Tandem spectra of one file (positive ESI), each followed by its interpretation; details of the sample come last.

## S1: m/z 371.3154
(55.055 6) = C4H7+
(57.070 19) = C4H9+ (*CCCC)
(71.086 23) = C5H11+
(73.028 4)
(83.049 5)
(101.060 42) = C5H9O2+
(111.044 43) = C6H7O2+
(129.055 76) = C6H9O3+
(147.065 100) = C6H11O4+
(148.069 3)
Assignment: [M+H]+, C22H42O4, CCCCC(CC)COC(=O)CCCCC(=O)OCC(CC)CCCC, Di(2-ethylhexyl) adipate [level 2] Isomers are not excluded. Observed at 750 s.

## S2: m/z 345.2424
(95.049 100) = C6H7O+
(95.085 33) = C7H11+
(109.101 92) = C8H13+
(121.101 30)
(123.044 91) = C7H7O2+
(125.060 26) = C7H9O2+
(135.117 33) = C10H15+
(155.070 65) = C8H11O3+ (loss of C14H22)
(189.164 41) = C14H21+ (loss of C8H12O3)
(191.180 43) = C14H23+ (loss of C8H10O3)
(226.894 54)
(253.881 71)
(276.897 43)
(280.868 40)
(281.876 26)
(295.206 47) = C21H27O+ (loss of CH6O2)
(327.232 32) = C22H31O2+ (loss of H2O)
(345.243 60) = C22H33O3+ (precursor)
Assignment: Composition C22H33O3+; not identified further. Likely class: Prenol lipids. Observed at 749 s.

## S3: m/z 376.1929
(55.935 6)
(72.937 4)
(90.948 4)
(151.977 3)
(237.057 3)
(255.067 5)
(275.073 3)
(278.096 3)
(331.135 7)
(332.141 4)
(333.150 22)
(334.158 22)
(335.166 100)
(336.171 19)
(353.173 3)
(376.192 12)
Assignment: No annotation. Observed at 748 s.

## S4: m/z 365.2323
(81.070 22) = C6H9+
(95.049 23) = C6H7O+
(95.086 18) = C7H11+
(109.101 34) = C8H13+
(119.086 25) = C9H11+
(121.101 33)
(123.044 41) = C7H7O2+
(141.055 26) = C7H9O3+
(147.117 25) = C11H15+
(187.148 19) = C14H19+ (loss of C7H14O5)
(189.164 62) = C14H21+ (loss of C7H12O5)
(221.117 27) = C13H17O3+ (loss of C8H16O2)
(243.138 18)
(306.279 47)
(311.200 32) = C21H27O2+ (loss of 3 H2O)
(329.211 100) = C21H29O3+ (loss of 2 H2O)
(330.215 18)
(347.221 68) = C21H31O4+ (loss of H2O)
Assignment: Composition C21H33O5+; not identified further. Observed at 747 s.

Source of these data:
Organism or sample type: Alternaria
Acquired on: Q Exactive
Time: 3 weeks
Material: fungal culture extract
Method: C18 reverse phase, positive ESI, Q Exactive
Extract: ethyl acetate
Data set: Chemical and Genetic Fungal Diversity
Repository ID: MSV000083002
